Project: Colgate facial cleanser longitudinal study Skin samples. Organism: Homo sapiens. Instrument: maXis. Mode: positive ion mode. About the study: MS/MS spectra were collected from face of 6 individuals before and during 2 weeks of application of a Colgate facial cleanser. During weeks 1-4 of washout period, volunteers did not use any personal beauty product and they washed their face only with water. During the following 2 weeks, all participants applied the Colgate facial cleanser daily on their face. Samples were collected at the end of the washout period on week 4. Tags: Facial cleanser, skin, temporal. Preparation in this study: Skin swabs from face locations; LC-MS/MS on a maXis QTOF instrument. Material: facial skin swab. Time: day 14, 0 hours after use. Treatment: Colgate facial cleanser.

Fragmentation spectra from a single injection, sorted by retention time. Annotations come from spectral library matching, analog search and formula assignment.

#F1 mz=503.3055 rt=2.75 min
m/z = 89.059 | I = 169 | ion = C4H9O2+; m/z = 133.086 | I = 484 | ion = C6H13O3+; m/z = 177.111 | I = 419 | ion = C8H17O4+; m/z = 178.122 | I = 56; m/z = 221.140 | I = 125 | ion = C10H21O5+; m/z = 265.167 | I = 96; m/z = 283.174 | I = 114 | ion = C12H27O7+; m/z = 309.190 | I = 62 | ion = C14H29O7+; m/z = 327.206 | I = 111; m/z = 371.236 | I = 40; m/z = 397.237 | I = 40; m/z = 441.270 | I = 39 | ion = C20H41O10+; m/z = 459.282 | I = 85 | ion = C20H43O11+; m/z = 503.304 | I = 1000 | ion = C22H47O12+ (precursor)
Composition C22H47O12+; not identified further.

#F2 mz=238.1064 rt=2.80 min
m/z = 97.106 | I = 184; m/z = 109.101 | I = 184 | ion = C8H13+; m/z = 120.082 | I = 1000 | ion = C8H10N+; m/z = 121.101 | I = 198 | ion = C9H13+; m/z = 123.118 | I = 236 | ion = C9H15+; m/z = 166.084 | I = 155; m/z = 192.102 | I = 267 | ion = C11H14NO2+; m/z = 220.099 | I = 118; m/z = 238.105 | I = 399 | ion = C12H16NO4+ (precursor)
Composition C12H16NO4+; not identified further.

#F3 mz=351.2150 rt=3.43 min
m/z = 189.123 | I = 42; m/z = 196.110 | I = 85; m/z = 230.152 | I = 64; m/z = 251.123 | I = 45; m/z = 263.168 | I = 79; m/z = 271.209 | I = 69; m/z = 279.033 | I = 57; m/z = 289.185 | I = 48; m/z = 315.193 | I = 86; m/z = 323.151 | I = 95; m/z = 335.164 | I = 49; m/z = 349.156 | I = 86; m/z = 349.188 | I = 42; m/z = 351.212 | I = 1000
No confident match or formula.

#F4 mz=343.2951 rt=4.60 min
m/z = 240.232 | I = 1000 | ion = C15H30NO+; m/z = 241.235 | I = 147; m/z = 343.294 | I = 232 | ion = C19H39N2O3+ (precursor)
Composition C19H39N2O3+; not identified further.

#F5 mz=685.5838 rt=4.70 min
m/z = 133.089 | I = 43; m/z = 207.002 | I = 25; m/z = 222.136 | I = 23; m/z = 240.232 | I = 1000 | ion = C15H30NO+; m/z = 241.236 | I = 211; m/z = 331.112 | I = 23; m/z = 343.298 | I = 517; m/z = 344.303 | I = 92; m/z = 349.110 | I = 21; m/z = 357.299 | I = 24; m/z = 367.121 | I = 34; m/z = 599.950 | I = 22; m/z = 685.593 | I = 121
Composition C38H77N4O6+; not identified further.

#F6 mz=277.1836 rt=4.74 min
m/z = 83.086 | I = 440 | ion = C6H11+; m/z = 84.090 | I = 90; m/z = 85.101 | I = 374 | ion = C6H13+; m/z = 97.102 | I = 1000 | ion = C7H13+; m/z = 99.115 | I = 121; m/z = 111.117 | I = 600 | ion = C8H15+; m/z = 113.134 | I = 88 | ion = C8H17+; m/z = 125.132 | I = 471 | ion = C9H17+; m/z = 139.149 | I = 209; m/z = 165.059 | I = 294; m/z = 179.075 | I = 479 | ion = C7H15O3S+; m/z = 193.089 | I = 260 | ion = C8H17O3S+; m/z = 207.106 | I = 171 | ion = C9H19O3S+; m/z = 221.121 | I = 75 | ion = C10H21O3S+
Composition C14H29O3S+; not identified further.

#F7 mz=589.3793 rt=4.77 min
m/z = 85.102 | I = 156 | ion = C6H13+; m/z = 97.101 | I = 119 | ion = C7H13+; m/z = 111.118 | I = 205 | ion = C8H15+; m/z = 125.132 | I = 163 | ion = C9H17+; m/z = 165.059 | I = 121; m/z = 179.074 | I = 316 | ion = C7H15O3S+; m/z = 193.090 | I = 574 | ion = C8H17O3S+; m/z = 207.107 | I = 539; m/z = 221.121 | I = 874 | ion = C10H21O3S+; m/z = 222.124 | I = 104; m/z = 235.136 | I = 137 | ion = C11H23O3S+; m/z = 277.184 | I = 1000 | ion = C14H29O3S+; m/z = 278.187 | I = 127; m/z = 295.196 | I = 197
Composition C28H61O8S2+; not identified further.

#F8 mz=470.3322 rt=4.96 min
m/z = 107.090 | I = 51; m/z = 171.137 | I = 1000 | ion = C10H19O2+; m/z = 172.139 | I = 76; m/z = 173.149 | I = 41; m/z = 195.100 | I = 32; m/z = 209.155 | I = 29; m/z = 225.006 | I = 34; m/z = 225.123 | I = 52; m/z = 263.016 | I = 26; m/z = 328.204 | I = 35; m/z = 399.208 | I = 31; m/z = 453.307 | I = 337 | ion = C22H45O9+; m/z = 454.303 | I = 55 | ion = C21H44NO9+; m/z = 470.327 | I = 283 | ion = C22H48NO9+ (precursor)
C22H48NO9+; most likely C22H44O9 as [M+NH4]+. No structure assigned. Class: Fatty Acyls.
Possible structures for C22H44O9 [M+NH4]+ (probability): CCCCCCCC(=O)OCCOCCOCCOCCOCCOCCOCCO 49%; CCCCC(CC)C(=O)OCCOCCOCCOCCOCCOCCOCCO 25%; other 26%

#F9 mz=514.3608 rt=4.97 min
m/z = 104.069 | I = 23; m/z = 127.097 | I = 22; m/z = 133.088 | I = 37; m/z = 171.137 | I = 1000 | ion = C10H19O2+; m/z = 172.138 | I = 51; m/z = 177.120 | I = 37; m/z = 221.139 | I = 29; m/z = 223.201 | I = 24; m/z = 303.212 | I = 30; m/z = 347.255 | I = 23; m/z = 497.333 | I = 194 | ion = C24H49O10+; m/z = 498.332 | I = 60; m/z = 511.290 | I = 23; m/z = 514.356 | I = 528 | ion = C24H52NO10+ (precursor)
C24H52NO10+; most likely C24H48O10 as [M+NH4]+. No structure assigned.
Possible structures for C24H48O10 [M+NH4]+ (probability): CCCCCCCC(=O)OCCOCCOCCOCCOCCOCCOCCOCCO 42%; CCCCC(CC)C(=O)OCCOCCOCCOCCOCCOCCOCCOCCO 23%; other 35%

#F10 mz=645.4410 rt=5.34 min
m/z = 85.100 | I = 208 | ion = C6H13+; m/z = 97.102 | I = 200 | ion = C7H13+; m/z = 99.117 | I = 136 | ion = C7H15+; m/z = 111.116 | I = 175 | ion = C8H15+; m/z = 127.151 | I = 140; m/z = 165.056 | I = 162 | ion = C9H9O3+; m/z = 193.089 | I = 172 | ion = C8H17O3S+; m/z = 207.110 | I = 403; m/z = 221.119 | I = 317 | ion = C10H21O3S+; m/z = 235.138 | I = 556; m/z = 244.223 | I = 147; m/z = 249.153 | I = 399 | ion = C12H25O3S+; m/z = 305.216 | I = 1000 | ion = C16H33O3S+; m/z = 306.222 | I = 171
Composition C32H69O8S2+; not identified further.

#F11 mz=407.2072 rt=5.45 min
m/z = 327.249 | I = 1000 | ion = C17H36NaO4+; m/z = 328.252 | I = 194; m/z = 407.209 | I = 130 | ion = C17H36NaO7S+ (precursor)
C17H36NaO7S+; most likely C17H36O7S as [M+Na]+. No structure assigned.
Possible structures for C17H36O7S [M+Na]+ (probability): 2-[2-(2-undecoxyethoxy)ethoxy]ethyl hydrogen sulfate, CCCCCCCCCCCOCCOCCOCCOS(=O)(=O)O 46%; other 54%

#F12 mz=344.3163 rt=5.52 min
m/z = 97.102 | I = 56 | ion = C7H13+; m/z = 163.072 | I = 86; m/z = 225.222 | I = 159 | ion = C15H29O+; m/z = 240.234 | I = 478 | ion = C15H30NO+; m/z = 242.248 | I = 112 | ion = C15H32NO+; m/z = 278.285 | I = 278 | ion = C19H36N+; m/z = 288.268 | I = 165; m/z = 290.289 | I = 122; m/z = 306.282 | I = 72; m/z = 308.296 | I = 1000 | ion = C20H38NO+; m/z = 309.300 | I = 376; m/z = 310.292 | I = 96; m/z = 326.302 | I = 407; m/z = 344.317 | I = 626 | ion = C20H42NO3+ (precursor)
C20H42NO3+; most likely C20H41NO3 as [M+H]+. No structure assigned.

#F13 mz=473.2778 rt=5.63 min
m/z = 89.058 | I = 31; m/z = 133.086 | I = 59 | ion = C6H13O3+; m/z = 177.111 | I = 44 | ion = C8H17O4+; m/z = 239.150 | I = 119 | ion = C10H23O6+; m/z = 243.232 | I = 41 | ion = C15H31O2+; m/z = 393.320 | I = 1000 | ion = C21H45O6+; m/z = 394.324 | I = 225; m/z = 395.329 | I = 22
C21H45O9S+; most likely C21H44O9S as [M+H]+. No structure assigned.
Possible structures for C21H44O9S [M+H]+ (probability): CCCCCCCCCCCOCCOCCOCCOCCOCCOS(=O)(=O)O (in silico) 20%; other 80%

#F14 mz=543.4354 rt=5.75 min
m/z = 90.055 | I = 192 | ion = C3H8NO2+; m/z = 272.222 | I = 1000 | ion = C15H30NO3+; m/z = 273.226 | I = 145
Composition C30H59N2O6+; not identified further. Class: Carboxylic acids and derivatives.

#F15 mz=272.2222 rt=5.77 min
m/z = 90.055 | I = 1000 | ion = C3H8NO2+; m/z = 91.058 | I = 22; m/z = 109.102 | I = 22; m/z = 183.173 | I = 66 | ion = C12H23O+; m/z = 272.221 | I = 875 | ion = C15H30NO3+ (precursor)
Composition C15H30NO3+; not identified further.

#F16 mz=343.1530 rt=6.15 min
m/z = 105.034 | I = 235 | ion = C7H5O+; m/z = 163.076 | I = 1000 | ion = C10H11O2+; m/z = 164.081 | I = 174; m/z = 240.237 | I = 37; m/z = 296.294 | I = 186; m/z = 297.297 | I = 93; m/z = 341.094 | I = 33; m/z = 341.354 | I = 359
Di(propylene glycol) dibenzoate, CC(COCC(C)OC(=O)c1ccccc1)OC(=O)c1ccccc1 or a close isomer (C20H22O5, [M+H]+). Class: Benzene and substituted derivatives.
Possible structures for C20H22O5 [M+H]+ (probability): Di(propylene glycol) dibenzoate, CC(COCC(C)OC(=O)c1ccccc1)OC(=O)c1ccccc1 44%; 2-(2-benzoyloxypropoxy)propyl benzoate, CC(COC(=O)c1ccccc1)OCC(C)OC(=O)c1ccccc1 17%; 2-(1-benzoyloxypropan-2-yloxy)propyl benzoate, CC(COC(=O)c1ccccc1)OC(C)COC(=O)c1ccccc1 10%; 3-(3-benzoyloxypropoxy)propyl benzoate, O=C(OCCCOCCCOC(=O)c1ccccc1)c1ccccc1 7%; other 22%

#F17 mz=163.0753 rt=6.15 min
m/z = 105.032 | I = 242 | ion = C7H5O+; m/z = 106.040 | I = 107; m/z = 163.076 | I = 1000 | ion = C10H11O2+ (precursor)
Composition C10H11O2+; not identified further. May be an in-source fragment.

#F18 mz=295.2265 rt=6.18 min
m/z = 133.065 | I = 157 | ion = C9H9O+; m/z = 133.097 | I = 141; m/z = 135.118 | I = 113 | ion = C10H15+; m/z = 145.104 | I = 97; m/z = 147.081 | I = 99 | ion = C10H11O+; m/z = 151.147 | I = 91 | ion = C11H19+; m/z = 159.116 | I = 107 | ion = C12H15+; m/z = 165.134 | I = 100; m/z = 193.155 | I = 110; m/z = 234.187 | I = 113; m/z = 251.203 | I = 81; m/z = 277.215 | I = 1000 | ion = C18H29O2+; m/z = 279.201 | I = 96; m/z = 295.228 | I = 217 | ion = C18H31O3+ (precursor)
Composition C18H31O3+; not identified further.

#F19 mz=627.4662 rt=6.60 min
m/z = 89.061 | I = 164; m/z = 133.086 | I = 383 | ion = C6H13O3+; m/z = 175.097 | I = 116 | ion = C8H15O4+; m/z = 177.111 | I = 377 | ion = C8H17O4+; m/z = 213.223 | I = 67 | ion = C14H29O+; m/z = 221.135 | I = 178; m/z = 257.250 | I = 271; m/z = 283.173 | I = 87 | ion = C12H27O7+; m/z = 301.272 | I = 206 | ion = C18H37O3+; m/z = 459.279 | I = 258 | ion = C20H43O11+; m/z = 460.290 | I = 65; m/z = 539.405 | I = 70; m/z = 545.403 | I = 62 | ion = C30H57O8+; m/z = 627.467 | I = 1000 | ion = C32H67O11+ (precursor)
C32H67O11+; most likely C32H66O11 as [M+H]+. No structure assigned.
Possible structures for C32H66O11 [M+H]+ (probability): CCCCCCCCCCCCOCCOCCOCCOCCOCCOCCOCCOCCOCCOCCO 46%; other 54%

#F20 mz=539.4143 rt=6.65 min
m/z = 89.059 | I = 173 | ion = C4H9O2+; m/z = 117.092 | I = 52; m/z = 133.086 | I = 530 | ion = C6H13O3+; m/z = 169.195 | I = 86 | ion = C12H25+; m/z = 177.112 | I = 334 | ion = C8H17O4+; m/z = 221.136 | I = 119; m/z = 257.246 | I = 183 | ion = C16H33O2+; m/z = 265.167 | I = 65; m/z = 301.274 | I = 183 | ion = C18H37O3+; m/z = 371.227 | I = 239 | ion = C16H35O9+; m/z = 372.230 | I = 66; m/z = 457.345 | I = 113; m/z = 458.353 | I = 61; m/z = 539.415 | I = 1000 | ion = C28H59O9+ (precursor)
C28H59O9+; most likely C28H58O9 as [M+H]+. No structure assigned.
Possible structures for C28H58O9 [M+H]+ (probability): Octaethylene glycol monododecyl ether, CCCCCCCCCCCCOCCOCCOCCOCCOCCOCCOCCOCCO 50%; other 50%

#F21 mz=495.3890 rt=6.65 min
m/z = 89.058 | I = 186 | ion = C4H9O2+; m/z = 133.086 | I = 457 | ion = C6H13O3+; m/z = 134.091 | I = 72; m/z = 177.112 | I = 374 | ion = C8H17O4+; m/z = 213.222 | I = 97 | ion = C14H29O+; m/z = 257.248 | I = 231 | ion = C16H33O2+; m/z = 283.175 | I = 84 | ion = C12H27O7+; m/z = 301.272 | I = 184 | ion = C18H37O3+; m/z = 302.277 | I = 65; m/z = 327.200 | I = 381 | ion = C14H31O8+; m/z = 413.323 | I = 563 | ion = C24H45O5+; m/z = 414.327 | I = 179; m/z = 451.359 | I = 59 | ion = C24H51O7+; m/z = 495.389 | I = 1000 | ion = C26H55O8+ (precursor)
C26H55O8+; most likely C26H54O8 as [M+H]+. No structure assigned.
Possible structures for C26H54O8 [M+H]+ (probability): Dodecylheptaglycol, CCCCCCCCCCCCOCCOCCOCCOCCOCCOCCOCCO 30%; other 70%

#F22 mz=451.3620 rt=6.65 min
m/z = 89.059 | I = 136; m/z = 133.085 | I = 350; m/z = 177.113 | I = 172; m/z = 213.221 | I = 45 | ion = C14H29O+; m/z = 221.139 | I = 53; m/z = 257.246 | I = 138 | ion = C16H33O2+; m/z = 283.174 | I = 310 | ion = C12H27O7+; m/z = 284.172 | I = 41; m/z = 301.271 | I = 80 | ion = C18H37O3+; m/z = 369.297 | I = 1000 | ion = C22H41O4+; m/z = 370.301 | I = 369; m/z = 407.334 | I = 53 | ion = C22H47O6+; m/z = 449.253 | I = 161; m/z = 451.362 | I = 678 | ion = C24H51O7+ (precursor)
C24H51O7+; most likely C24H50O7 as [M+H]+. No structure assigned. Class: Organooxygen compounds.
Possible structures for C24H50O7 [M+H]+ (probability): Hexaethylene glycol monododecyl ether, CCCCCCCCCCCCOCCOCCOCCOCCOCCOCCO 30%; other 70%

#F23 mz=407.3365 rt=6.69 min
m/z = 85.099 | I = 21; m/z = 89.060 | I = 156; m/z = 99.119 | I = 21; m/z = 133.087 | I = 297; m/z = 169.196 | I = 38 | ion = C12H25+; m/z = 177.112 | I = 98; m/z = 195.125 | I = 33; m/z = 213.221 | I = 62; m/z = 214.226 | I = 22; m/z = 239.150 | I = 554 | ion = C10H23O6+; m/z = 240.157 | I = 35; m/z = 257.250 | I = 149; m/z = 301.271 | I = 84; m/z = 407.339 | I = 1000 | ion = C22H47O6+ (precursor)
[M+H]+ of C22H46O6. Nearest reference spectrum Laureth-5, CCCCCCCCCCCCOCCOCCOCCOCCOCCO; the fit is partial, so an isomer is as likely. Chain isomers are possible.

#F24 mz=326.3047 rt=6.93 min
m/z = 95.081 | I = 11; m/z = 107.082 | I = 9; m/z = 125.130 | I = 8; m/z = 135.116 | I = 9 | ion = C10H15+; m/z = 247.252 | I = 8; m/z = 248.245 | I = 10; m/z = 265.242 | I = 15; m/z = 307.267 | I = 10; m/z = 308.294 | I = 29 | ion = C20H38NO+; m/z = 309.279 | I = 77 | ion = C20H37O2+; m/z = 310.276 | I = 9 | ion = C19H36NO2+; m/z = 311.295 | I = 11; m/z = 324.328 | I = 9; m/z = 326.306 | I = 1000 | ion = C20H40NO2+ (precursor)
Composition C20H40NO2+; not identified further.

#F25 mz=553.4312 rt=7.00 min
m/z = 89.058 | I = 141 | ion = C4H9O2+; m/z = 133.086 | I = 377 | ion = C6H13O3+; m/z = 134.092 | I = 61; m/z = 177.113 | I = 504 | ion = C8H17O4+; m/z = 221.138 | I = 214 | ion = C10H21O5+; m/z = 255.232 | I = 202 | ion = C16H31O2+; m/z = 265.164 | I = 61 | ion = C12H25O6+; m/z = 271.262 | I = 208 | ion = C17H35O2+; m/z = 315.290 | I = 179 | ion = C19H39O3+; m/z = 327.205 | I = 68; m/z = 371.228 | I = 365 | ion = C16H35O9+; m/z = 372.228 | I = 80; m/z = 471.364 | I = 114 | ion = C27H51O6+; m/z = 553.432 | I = 1000 | ion = C29H61O9+ (precursor)
C29H61O9+; most likely C29H60O9 as [M+H]+. No structure assigned.
Possible structures for C29H60O9 [M+H]+ (probability): CCCCCCCCCCCCCOCCOCCOCCOCCOCCOCCOCCOCCO 36%; CC(C)CCCCCCCCCCOCCOCCOCCOCCOCCOCCOCCOCCO 5%; other 59%

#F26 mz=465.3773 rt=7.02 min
m/z = 89.059 | I = 122; m/z = 133.086 | I = 406; m/z = 177.112 | I = 259; m/z = 221.136 | I = 65; m/z = 227.232 | I = 63; m/z = 239.145 | I = 50; m/z = 271.261 | I = 167 | ion = C17H35O2+; m/z = 283.173 | I = 693 | ion = C12H27O7+; m/z = 284.179 | I = 60; m/z = 315.286 | I = 96; m/z = 377.324 | I = 45 | ion = C21H45O5+; m/z = 383.311 | I = 261; m/z = 384.309 | I = 53; m/z = 465.375 | I = 1000 | ion = C25H53O7+ (precursor)
C25H53O7+; most likely C25H52O7 as [M+H]+. No structure assigned.
Possible structures for C25H52O7 [M+H]+ (probability): CCCCCCCCCCCCCOCCOCCOCCOCCOCCOCCO 34%; CC(C)CCCCCCCCCCOCCOCCOCCOCCOCCOCCO 13%; other 53%

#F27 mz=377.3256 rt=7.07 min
m/z = 85.100 | I = 35; m/z = 89.059 | I = 117; m/z = 107.070 | I = 59 | ion = C4H11O3+; m/z = 111.119 | I = 28; m/z = 127.150 | I = 23; m/z = 133.086 | I = 185; m/z = 139.149 | I = 23; m/z = 177.110 | I = 102; m/z = 183.216 | I = 36; m/z = 195.122 | I = 650 | ion = C8H19O5+; m/z = 271.260 | I = 32; m/z = 361.320 | I = 25; m/z = 375.261 | I = 24; m/z = 377.327 | I = 1000 | ion = C21H45O5+ (precursor)
C21H45O5+; most likely C21H44O5 as [M+H]+. No structure assigned.
Possible structures for C21H44O5 [M+H]+ (probability): 2-[2-[2-(2-tridecoxyethoxy)ethoxy]ethoxy]ethanol, CCCCCCCCCCCCCOCCOCCOCCOCCO 43%; 2-[2-[2-[2-(11-methyldodecoxy)ethoxy]ethoxy]ethoxy]ethanol, CC(C)CCCCCCCCCCOCCOCCOCCOCCO 5%; other 52%

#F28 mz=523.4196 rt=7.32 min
m/z = 89.059 | I = 159; m/z = 99.117 | I = 49 | ion = C7H15+; m/z = 117.092 | I = 48 | ion = C6H13O2+; m/z = 133.086 | I = 443; m/z = 177.112 | I = 331; m/z = 197.224 | I = 112 | ion = C14H29+; m/z = 221.143 | I = 51; m/z = 241.251 | I = 67 | ion = C16H33O+; m/z = 283.176 | I = 53 | ion = C12H27O7+; m/z = 285.279 | I = 193 | ion = C18H37O2+; m/z = 327.200 | I = 489 | ion = C14H31O8+; m/z = 328.203 | I = 62; m/z = 329.304 | I = 131 | ion = C20H41O3+; m/z = 523.421 | I = 1000 | ion = C28H59O8+ (precursor)
C28H59O8+; most likely C28H58O8 as [M+H]+. No structure assigned.
Possible structures for C28H58O8 [M+H]+ (probability): CCCCCCCCCCCCCCOCCOCCOCCOCCOCCOCCOCCO 45%; other 55%

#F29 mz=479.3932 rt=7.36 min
m/z = 89.061 | I = 152; m/z = 133.087 | I = 400; m/z = 134.090 | I = 66; m/z = 177.112 | I = 194; m/z = 195.126 | I = 44; m/z = 197.223 | I = 57; m/z = 221.136 | I = 92; m/z = 239.152 | I = 59; m/z = 283.176 | I = 677 | ion = C12H27O7+; m/z = 284.182 | I = 68; m/z = 285.278 | I = 234 | ion = C18H37O2+; m/z = 329.305 | I = 89 | ion = C20H41O3+; m/z = 435.369 | I = 55 | ion = C24H51O6+; m/z = 479.394 | I = 1000 | ion = C26H55O7+ (precursor)
C26H55O7+; most likely C26H54O7 as [M+H]+. No structure assigned. Class: Organooxygen compounds.
Possible structures for C26H54O7 [M+H]+ (probability): 3,6,9,12,15,18-Hexaoxadotriacontan-1-ol, CCCCCCCCCCCCCCOCCOCCOCCOCCOCCOCCO 47%; other 53%

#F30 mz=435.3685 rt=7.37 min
m/z = 85.100 | I = 39; m/z = 89.060 | I = 185; m/z = 133.086 | I = 219; m/z = 134.087 | I = 42; m/z = 177.111 | I = 136; m/z = 195.123 | I = 31 | ion = C8H19O5+; m/z = 197.221 | I = 51; m/z = 239.148 | I = 557 | ion = C10H23O6+; m/z = 240.150 | I = 64; m/z = 241.245 | I = 35; m/z = 285.279 | I = 46; m/z = 329.303 | I = 76; m/z = 391.341 | I = 28; m/z = 435.367 | I = 1000 | ion = C24H51O6+ (precursor)
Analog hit: Laureth-5 | CCCCCCCCCCCCOCCOCCOCCOCCOCCO | [M+H]+ | delta +28.0313 | +C2H4. Ion C24H51O6+, neutral C24H50O6. The link is tentative.

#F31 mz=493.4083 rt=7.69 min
m/z = 89.059 | I = 183; m/z = 97.101 | I = 99 | ion = C7H13+; m/z = 133.086 | I = 533; m/z = 177.114 | I = 306; m/z = 195.121 | I = 88 | ion = C8H19O5+; m/z = 221.139 | I = 75; m/z = 239.151 | I = 133 | ion = C10H23O6+; m/z = 265.166 | I = 53 | ion = C12H25O6+; m/z = 283.175 | I = 751 | ion = C12H27O7+; m/z = 284.175 | I = 109; m/z = 299.292 | I = 138 | ion = C19H39O2+; m/z = 300.301 | I = 71; m/z = 343.318 | I = 104 | ion = C21H43O3+; m/z = 493.407 | I = 1000 | ion = C27H57O7+ (precursor)
C27H57O7+; most likely C27H56O7 as [M+H]+. No structure assigned.
Possible structures for C27H56O7 [M+H]+ (probability): CCCCCCCCCCCCCCCOCCOCCOCCOCCOCCOCCO 45%; CC(C)CCCC(C)CCCC(C)CCOCCOCCOCCOCCOCCOCCO 4%; other 51%

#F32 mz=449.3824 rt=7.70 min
m/z = 89.059 | I = 262; m/z = 107.070 | I = 48 | ion = C4H11O3+; m/z = 133.086 | I = 344; m/z = 141.164 | I = 66 | ion = C10H21+; m/z = 177.113 | I = 89; m/z = 190.925 | I = 36; m/z = 211.243 | I = 39 | ion = C15H31+; m/z = 239.149 | I = 828 | ion = C10H23O6+; m/z = 240.154 | I = 96; m/z = 241.156 | I = 46; m/z = 255.275 | I = 47; m/z = 343.323 | I = 87; m/z = 405.366 | I = 97; m/z = 449.384 | I = 1000 | ion = C25H53O6+ (precursor)
Composition C25H53O6+; not identified further.

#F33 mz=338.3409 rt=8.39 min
m/z = 97.101 | I = 20 | ion = C7H13+; m/z = 100.075 | I = 8 | ion = C5H10NO+; m/z = 111.115 | I = 10; m/z = 135.115 | I = 14; m/z = 149.132 | I = 9 | ion = C11H17+; m/z = 163.149 | I = 9 | ion = C12H19+; m/z = 198.185 | I = 13 | ion = C12H24NO+; m/z = 212.204 | I = 8; m/z = 240.230 | I = 11 | ion = C15H30NO+; m/z = 268.266 | I = 12; m/z = 303.303 | I = 29 | ion = C22H39+; m/z = 321.315 | I = 120 | ion = C22H41O+; m/z = 322.316 | I = 33; m/z = 338.340 | I = 1000 | ion = C22H44NO+ (precursor)
C22H44NO+; most likely C22H43NO as [M+H]+. No structure assigned. Class: Fatty Acyls.
